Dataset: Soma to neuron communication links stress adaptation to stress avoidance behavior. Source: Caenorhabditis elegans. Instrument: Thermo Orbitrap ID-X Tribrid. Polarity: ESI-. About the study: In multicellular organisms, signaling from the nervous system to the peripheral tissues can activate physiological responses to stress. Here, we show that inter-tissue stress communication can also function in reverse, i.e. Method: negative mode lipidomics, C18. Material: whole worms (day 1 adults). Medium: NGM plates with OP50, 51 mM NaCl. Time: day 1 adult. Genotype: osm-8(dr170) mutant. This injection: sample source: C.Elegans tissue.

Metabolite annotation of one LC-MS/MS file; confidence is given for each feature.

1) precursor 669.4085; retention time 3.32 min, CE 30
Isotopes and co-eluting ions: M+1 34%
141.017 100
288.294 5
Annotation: Unknown.

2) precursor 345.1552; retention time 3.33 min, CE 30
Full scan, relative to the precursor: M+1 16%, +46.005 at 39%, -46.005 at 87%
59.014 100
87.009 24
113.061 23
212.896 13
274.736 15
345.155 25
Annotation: Ion formula probably C16H25O8-. Estimated probability 0.90.
Peak assignments: 59.014 C2H3O2- | 87.009 C3H3O3- | 113.061 C6H9O2- | 345.155 C16H25O8- (precursor)

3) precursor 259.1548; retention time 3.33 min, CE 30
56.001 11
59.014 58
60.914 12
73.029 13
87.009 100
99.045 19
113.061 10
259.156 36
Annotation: Composition C13H23O5-; not identified further. Estimated probability 1.00.
Peak assignments: 59.014 C2H3O2- | 73.029 C3H5O2- | 87.009 C3H3O3- | 99.045 C5H7O2- | 113.061 C6H9O2- | 259.156 C13H23O5- (precursor)

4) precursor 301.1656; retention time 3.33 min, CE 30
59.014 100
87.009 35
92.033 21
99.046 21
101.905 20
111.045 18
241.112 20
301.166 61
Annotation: Composition C15H25O6-; not identified further. Estimated probability 0.99.
Peak assignments: 59.014 C2H3O2- | 87.009 C3H3O3- | 99.046 C5H7O2- | 111.045 C6H7O2- | 301.166 C15H25O6- (precursor)

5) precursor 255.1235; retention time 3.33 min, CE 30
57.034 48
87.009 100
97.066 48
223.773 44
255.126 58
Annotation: Composition C13H19O5-; not identified further. Estimated probability 0.98.
Peak assignments: 57.034 C3H5O- | 87.009 C3H3O3- | 97.066 C6H9O- | 255.126 C13H19O5- (precursor)

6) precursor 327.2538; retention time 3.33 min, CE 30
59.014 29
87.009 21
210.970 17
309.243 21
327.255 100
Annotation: Composition C19H35O4-; not identified further. Estimated probability 0.94.
Peak assignments: 59.014 C2H3O2- | 87.009 C3H3O3- | 309.243 C19H33O3- (H2O lost) | 327.255 C19H35O4- (precursor)

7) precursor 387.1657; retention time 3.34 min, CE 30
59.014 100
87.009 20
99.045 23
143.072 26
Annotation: Composition C18H27O9-; not identified further. Estimated probability 0.99.
Peak assignments: 59.014 C2H3O2- | 87.009 C3H3O3- | 99.045 C5H7O2- | 143.072 C7H11O3-

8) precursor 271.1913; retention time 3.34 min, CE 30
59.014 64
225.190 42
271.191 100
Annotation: Composition C15H27O4-; not identified further. Estimated probability 0.93.
Peak assignments: 59.014 C2H3O2- | 271.191 C15H27O4- (precursor)

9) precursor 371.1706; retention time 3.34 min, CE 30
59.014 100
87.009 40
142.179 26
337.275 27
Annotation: Composition C18H27O8-; not identified further. Estimated probability 0.91.
Peak assignments: 59.014 C2H3O2- | 87.009 C3H3O3-

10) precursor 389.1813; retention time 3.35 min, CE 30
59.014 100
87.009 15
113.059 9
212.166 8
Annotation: Composition C18H29O9-; not identified further. Estimated probability 0.98.
Peak assignments: 59.014 C2H3O2- | 87.009 C3H3O3-

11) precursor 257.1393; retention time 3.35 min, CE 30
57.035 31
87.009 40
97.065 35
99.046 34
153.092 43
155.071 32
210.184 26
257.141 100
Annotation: Composition C13H21O5-; not identified further. Estimated probability 0.95.
Peak assignments: 57.035 C3H5O- | 87.009 C3H3O3- | 97.065 C6H9O- | 99.046 C5H7O2- | 153.092 C9H13O2- | 155.071 C8H11O3- | 257.141 C13H21O5- (precursor)

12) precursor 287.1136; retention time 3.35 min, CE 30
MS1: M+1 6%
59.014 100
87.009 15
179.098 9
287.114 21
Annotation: Composition C13H19O7-; not identified further. Estimated probability 0.96.
Peak assignments: 59.014 C2H3O2- | 87.009 C3H3O3- | 287.114 C13H19O7- (precursor)

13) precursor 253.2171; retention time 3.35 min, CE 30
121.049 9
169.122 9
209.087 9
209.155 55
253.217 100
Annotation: Composition C16H29O2-; not identified further. May be an in-source fragment. Estimated probability 1.00.
Peak assignments: 209.155 C13H21O2- (C3H8 lost) | 253.217 C16H29O2- (precursor)

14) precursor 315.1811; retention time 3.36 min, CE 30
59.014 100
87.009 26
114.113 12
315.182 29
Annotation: Composition C16H27O6-; not identified further. Estimated probability 0.91.
Peak assignments: 59.014 C2H3O2- | 87.009 C3H3O3- | 315.182 C16H27O6- (precursor)

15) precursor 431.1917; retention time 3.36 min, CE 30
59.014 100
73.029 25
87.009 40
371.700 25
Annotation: Composition C20H31O10-; not identified further. Estimated probability 0.99.
Peak assignments: 59.014 C2H3O2- | 73.029 C3H5O2- | 87.009 C3H3O3-

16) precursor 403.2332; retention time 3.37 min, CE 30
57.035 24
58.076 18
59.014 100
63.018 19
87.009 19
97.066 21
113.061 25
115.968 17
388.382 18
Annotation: Composition C20H35O8-; not identified further. Estimated probability 0.99.
Peak assignments: 57.035 C3H5O- | 59.014 C2H3O2- | 87.009 C3H3O3- | 97.066 C6H9O- | 113.061 C6H9O2-

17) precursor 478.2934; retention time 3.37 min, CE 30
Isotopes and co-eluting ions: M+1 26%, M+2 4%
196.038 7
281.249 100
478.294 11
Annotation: Lipid: LPE 18:1 (C23H46NO7P, [M-H]-).
Peak assignments: 196.038 C5H11NO5P- | 281.249 C18H33O2- | 478.294 C23H45NO7P- (precursor)

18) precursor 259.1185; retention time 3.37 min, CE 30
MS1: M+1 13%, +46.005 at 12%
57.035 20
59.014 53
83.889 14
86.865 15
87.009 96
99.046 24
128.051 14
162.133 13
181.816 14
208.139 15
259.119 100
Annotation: Composition C12H19O6-; not identified further. Estimated probability 0.99.
Peak assignments: 57.035 C3H5O- | 59.014 C2H3O2- | 87.009 C3H3O3- | 99.046 C5H7O2- | 259.119 C12H19O6- (precursor)

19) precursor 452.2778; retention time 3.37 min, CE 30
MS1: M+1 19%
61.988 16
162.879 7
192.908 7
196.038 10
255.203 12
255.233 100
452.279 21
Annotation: [M-H]- of LPE 16:0, C21H44NO7P (rule-based lipid annotation). Branching and the place of the chain on the backbone are not determined.
Peak assignments: 196.038 C5H11NO5P- | 255.233 C16H31O2- | 452.279 C21H43NO7P- (precursor)

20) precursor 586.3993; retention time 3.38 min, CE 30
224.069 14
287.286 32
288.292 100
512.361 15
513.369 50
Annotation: Unknown.

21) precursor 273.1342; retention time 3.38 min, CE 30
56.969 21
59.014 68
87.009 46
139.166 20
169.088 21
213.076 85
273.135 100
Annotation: Composition C13H21O6-; not identified further. Estimated probability 1.00.
Peak assignments: 59.014 C2H3O2- | 87.009 C3H3O3- | 213.076 C10H13O5- (C3H8O lost) | 273.135 C13H21O6- (precursor)

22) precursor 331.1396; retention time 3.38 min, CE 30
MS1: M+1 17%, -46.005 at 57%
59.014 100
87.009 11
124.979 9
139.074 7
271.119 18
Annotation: Composition C15H23O8-; not identified further. Estimated probability 0.99.
Peak assignments: 59.014 C2H3O2- | 87.009 C3H3O3- | 271.119 C13H19O6- (C2H4O2 lost)

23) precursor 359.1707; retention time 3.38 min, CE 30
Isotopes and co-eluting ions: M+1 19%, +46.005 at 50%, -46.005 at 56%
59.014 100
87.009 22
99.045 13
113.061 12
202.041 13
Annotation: Composition C17H27O8-; not identified further. Estimated probability 0.97.
Peak assignments: 59.014 C2H3O2- | 87.009 C3H3O3- | 99.045 C5H7O2- | 113.061 C6H9O2-

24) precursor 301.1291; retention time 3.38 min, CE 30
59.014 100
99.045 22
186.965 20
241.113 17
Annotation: Composition C14H21O7-; not identified further. Estimated probability 0.93.
Peak assignments: 59.014 C2H3O2- | 99.045 C5H7O2-

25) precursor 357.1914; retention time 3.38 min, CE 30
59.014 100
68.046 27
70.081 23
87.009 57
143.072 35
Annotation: Composition C18H29O7-; not identified further. Estimated probability 0.98.
Peak assignments: 59.014 C2H3O2- | 87.009 C3H3O3- | 143.072 C7H11O3-

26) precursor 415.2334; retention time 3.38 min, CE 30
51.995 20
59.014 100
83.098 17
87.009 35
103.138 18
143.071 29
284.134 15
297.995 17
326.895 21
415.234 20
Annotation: Composition C21H35O8-; not identified further. Estimated probability 0.98.
Peak assignments: 51.995 C3O-• | 59.014 C2H3O2- | 87.009 C3H3O3- | 143.071 C7H11O3- | 415.234 C21H35O8- (precursor)

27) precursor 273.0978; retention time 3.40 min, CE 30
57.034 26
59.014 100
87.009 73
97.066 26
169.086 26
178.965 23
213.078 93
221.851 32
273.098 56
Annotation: Composition C12H17O7-; not identified further. Estimated probability 0.99.
Peak assignments: 57.034 C3H5O- | 59.014 C2H3O2- | 87.009 C3H3O3- | 97.066 C6H9O- | 273.098 C12H17O7- (precursor)

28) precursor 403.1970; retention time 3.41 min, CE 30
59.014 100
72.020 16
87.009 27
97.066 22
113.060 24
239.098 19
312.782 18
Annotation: Composition C19H31O9-; not identified further. Estimated probability 0.98.
Peak assignments: 59.014 C2H3O2- | 87.009 C3H3O3- | 97.066 C6H9O- | 113.060 C6H9O2-

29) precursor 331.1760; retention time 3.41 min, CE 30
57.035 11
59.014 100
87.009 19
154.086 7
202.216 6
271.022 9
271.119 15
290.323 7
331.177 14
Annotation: Composition C16H27O7-; not identified further. Estimated probability 0.98.
Peak assignments: 57.035 C3H5O- | 59.014 C2H3O2- | 87.009 C3H3O3- | 271.119 C13H19O6- (C3H8O lost) | 331.177 C16H27O7- (precursor)
